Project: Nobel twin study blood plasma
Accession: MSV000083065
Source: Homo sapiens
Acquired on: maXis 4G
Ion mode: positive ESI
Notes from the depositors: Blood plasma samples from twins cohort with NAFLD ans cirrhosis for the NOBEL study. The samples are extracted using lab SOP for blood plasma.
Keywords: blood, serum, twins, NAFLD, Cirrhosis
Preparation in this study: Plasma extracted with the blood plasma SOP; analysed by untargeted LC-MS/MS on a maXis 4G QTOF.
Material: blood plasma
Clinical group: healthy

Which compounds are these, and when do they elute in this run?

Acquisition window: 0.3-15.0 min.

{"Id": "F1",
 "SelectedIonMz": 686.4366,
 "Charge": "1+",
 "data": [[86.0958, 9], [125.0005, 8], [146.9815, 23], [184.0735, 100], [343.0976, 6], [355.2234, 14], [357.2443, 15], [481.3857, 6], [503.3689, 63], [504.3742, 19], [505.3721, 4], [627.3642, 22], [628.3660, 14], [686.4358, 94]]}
Ion formula C34H66NNaO9P+; adduct and structure open. Class: Glycerophospholipids. Estimated probability 0.97. RT = 9.89 min.
Annotated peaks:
  686.4358 = C34H66NNaO9P+ precursor
  627.3642 = C31H57NaO9P+
  503.3689 = C29H52NaO5+
  481.3857 = C27H54NaO5+
  146.9815 = C2H5NaO4P+
  86.0958 = C5H12N+

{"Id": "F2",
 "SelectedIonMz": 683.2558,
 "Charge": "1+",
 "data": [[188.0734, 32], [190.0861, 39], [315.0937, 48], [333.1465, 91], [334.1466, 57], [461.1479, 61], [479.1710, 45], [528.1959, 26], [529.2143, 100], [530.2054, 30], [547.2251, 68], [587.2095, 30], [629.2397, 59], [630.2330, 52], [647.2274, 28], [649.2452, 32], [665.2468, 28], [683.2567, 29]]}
Formula C32H33F3N8O6 ([M+H]+), rings plus double bonds: 19. No structure assigned. RT = 5.03 min.
Annotated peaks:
  683.2567 = C32H34F3N8O6+ precursor
  665.2468 = C32H32F3N8O5+
  649.2452 = C32H33F2N7O6+•
  647.2274 = C32H31F2N7O6+•
  629.2397 = C32H32FN7O6+•

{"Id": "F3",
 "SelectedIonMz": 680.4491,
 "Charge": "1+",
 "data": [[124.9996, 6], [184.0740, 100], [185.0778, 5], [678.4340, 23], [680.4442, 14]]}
Ion formula C34H67NO10P+; adduct and structure open. Class: Glycerophospholipids. Estimated probability 0.99. RT = 9.36 min.
Annotated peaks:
  680.4442 = C34H67NO10P+ precursor
  124.9996 = C2H6O4P+

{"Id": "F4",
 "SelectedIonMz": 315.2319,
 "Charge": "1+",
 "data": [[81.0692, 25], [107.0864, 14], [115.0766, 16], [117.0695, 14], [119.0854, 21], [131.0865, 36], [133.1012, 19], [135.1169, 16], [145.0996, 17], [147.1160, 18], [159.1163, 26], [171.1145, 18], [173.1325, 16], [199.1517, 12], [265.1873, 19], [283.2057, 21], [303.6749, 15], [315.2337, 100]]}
Ion formula C21H31O2+; adduct and structure open. Estimated probability 0.99. RT = 8.87 min.
Ranked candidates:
  16-Dehydropregnenolone, CC(=O)C1=CCC2C3CC=C4CC(O)CCC4(C)C3CCC12C as [M+H]+, p=25%
  17alpha-hydroxypregnenolone, CC(=O)C1(O)CCC2C3CC=C4CC(O)CCC4(C)C3CCC21C as [M+H-H2O]+, p=12%
  CC=C1C(=O)CC2C3CC=C4CC(O)CCC4(C)C3CCC12C as [M+H]+, p=5%
  not listed, p=58%
Annotated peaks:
  315.2337 = C21H31O2+ precursor
  283.2057 = C20H27O+
  173.1325 = C13H17+
  159.1163 = C12H15+
  147.1160 = C11H15+
  135.1169 = C10H15+
  133.1012 = C10H13+
  131.0865 = C10H11+
  119.0854 = C9H11+
  117.0695 = C9H9+
  107.0864 = C8H11+
  81.0692 = C6H9+

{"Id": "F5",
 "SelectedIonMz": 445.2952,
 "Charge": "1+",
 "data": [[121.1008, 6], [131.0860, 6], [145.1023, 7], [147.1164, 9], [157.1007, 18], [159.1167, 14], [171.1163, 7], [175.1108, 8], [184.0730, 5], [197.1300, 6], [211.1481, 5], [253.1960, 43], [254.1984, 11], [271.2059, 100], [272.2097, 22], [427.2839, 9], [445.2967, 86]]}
C27H41O5+; most likely C27H40O5 as [M+H]+. No structure assigned. Class: Steroids and steroid derivatives. Estimated probability 0.96. RT = 8.02 min.
Annotated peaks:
  445.2967 = C27H41O5+ precursor
  427.2839 = C27H39O4+
  271.2059 = C19H27O+
  253.1960 = C19H25+
  211.1481 = C16H19+
  175.1108 = C12H15O+
  171.1163 = C13H15+
  159.1167 = C12H15+
  157.1007 = C12H13+
  147.1164 = C11H15+
  131.0860 = C10H11+
  121.1008 = C9H13+

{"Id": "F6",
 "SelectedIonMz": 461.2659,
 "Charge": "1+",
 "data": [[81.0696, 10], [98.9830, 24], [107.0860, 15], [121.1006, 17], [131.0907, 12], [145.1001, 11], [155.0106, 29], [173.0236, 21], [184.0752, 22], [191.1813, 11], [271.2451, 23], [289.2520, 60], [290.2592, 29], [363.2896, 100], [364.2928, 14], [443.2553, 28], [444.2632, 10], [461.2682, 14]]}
C23H42O7P+; most likely C23H41O7P as [M+H]+. No structure assigned. Class: Glycerophospholipids. Estimated probability 0.96. RT = 8.56 min.
Annotated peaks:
  461.2682 = C23H42O7P+ precursor
  443.2553 = C23H40O6P+
  363.2896 = C23H39O3+
  289.2520 = C20H33O+
  155.0106 = C3H8O5P+
  121.1006 = C9H13+
  107.0860 = C8H11+
  81.0696 = C6H9+

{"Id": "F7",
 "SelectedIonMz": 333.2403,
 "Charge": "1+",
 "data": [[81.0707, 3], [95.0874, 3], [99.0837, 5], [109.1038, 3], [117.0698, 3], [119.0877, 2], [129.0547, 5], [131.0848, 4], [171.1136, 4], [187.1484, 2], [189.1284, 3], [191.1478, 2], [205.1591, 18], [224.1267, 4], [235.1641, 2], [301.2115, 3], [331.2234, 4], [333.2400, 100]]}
Ion formula C19H34NaO3+; adduct and structure open. This ion alone may not settle the call. Estimated probability 0.98. RT = 9.94 min.
Annotated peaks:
  333.2400 = C19H34NaO3+ precursor
  205.1591 = C14H21O+
  131.0848 = C10H11+
  129.0547 = C6H9O3+
  117.0698 = C9H9+
  81.0707 = C6H9+

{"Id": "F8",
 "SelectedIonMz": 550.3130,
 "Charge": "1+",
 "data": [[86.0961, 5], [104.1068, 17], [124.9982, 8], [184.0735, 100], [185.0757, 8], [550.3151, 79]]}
Ion formula C26H49NO9P+; adduct and structure open. Class: Glycerophospholipids. Estimated probability 0.92. RT = 5.67 min.
Annotated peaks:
  550.3151 = C26H49NO9P+ precursor
  104.1068 = C5H14NO+
  86.0961 = C5H12N+

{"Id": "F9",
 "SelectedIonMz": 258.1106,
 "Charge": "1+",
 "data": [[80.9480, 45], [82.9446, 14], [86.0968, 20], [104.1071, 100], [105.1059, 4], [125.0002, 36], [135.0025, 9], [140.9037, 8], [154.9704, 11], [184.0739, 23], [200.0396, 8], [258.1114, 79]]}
Ion formula C8H21NO6P+; adduct and structure open. Estimated probability 1.00. RT = 0.34 min.
Annotated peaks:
  258.1114 = C8H21NO6P+ precursor
  125.0002 = C2H6O4P+
  104.1071 = C5H14NO+
  86.0968 = C5H12N+

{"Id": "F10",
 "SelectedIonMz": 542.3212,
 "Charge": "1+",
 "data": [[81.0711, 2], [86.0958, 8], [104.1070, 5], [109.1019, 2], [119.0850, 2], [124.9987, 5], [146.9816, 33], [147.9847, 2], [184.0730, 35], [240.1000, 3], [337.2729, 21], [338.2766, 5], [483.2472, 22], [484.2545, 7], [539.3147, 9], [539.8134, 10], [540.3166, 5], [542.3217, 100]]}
Ion formula C26H50NNaO7P+; adduct and structure open. Class: Glycerophospholipids. Estimated probability 1.00. RT = 7.41 min.
Annotated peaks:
  542.3217 = C26H50NNaO7P+ precursor
  483.2472 = C23H41NaO7P+
  337.2729 = C21H37O3+
  146.9816 = C2H5NaO4P+
  119.0850 = C9H11+
  109.1019 = C8H13+
  104.1070 = C5H14NO+
  86.0958 = C5H12N+

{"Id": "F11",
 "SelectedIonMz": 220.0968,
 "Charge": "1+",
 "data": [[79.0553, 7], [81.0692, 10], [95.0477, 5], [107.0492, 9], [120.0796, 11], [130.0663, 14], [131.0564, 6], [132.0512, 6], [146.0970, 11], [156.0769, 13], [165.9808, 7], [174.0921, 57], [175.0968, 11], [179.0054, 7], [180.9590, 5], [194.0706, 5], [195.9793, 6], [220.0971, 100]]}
Ion formula C12H14NO3+; adduct and structure open. Estimated probability 0.99. RT = 3.14 min.
Annotated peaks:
  220.0971 = C12H14NO3+ precursor
  174.0921 = C11H12NO+
  146.0970 = C10H12N+
  107.0492 = C7H7O+
  81.0692 = C6H9+

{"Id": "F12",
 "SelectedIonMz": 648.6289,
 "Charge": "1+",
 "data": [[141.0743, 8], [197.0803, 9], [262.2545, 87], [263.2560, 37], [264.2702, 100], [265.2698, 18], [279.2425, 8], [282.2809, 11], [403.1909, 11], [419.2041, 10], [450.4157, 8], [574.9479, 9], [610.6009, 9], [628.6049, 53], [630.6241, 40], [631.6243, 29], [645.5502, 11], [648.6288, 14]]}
Cer 42:2;O2, C42H81NO3, [M+H]+; ceramide by its class-specific fragments. Sum composition; the individual chains are not resolved. RT = 14.43 min
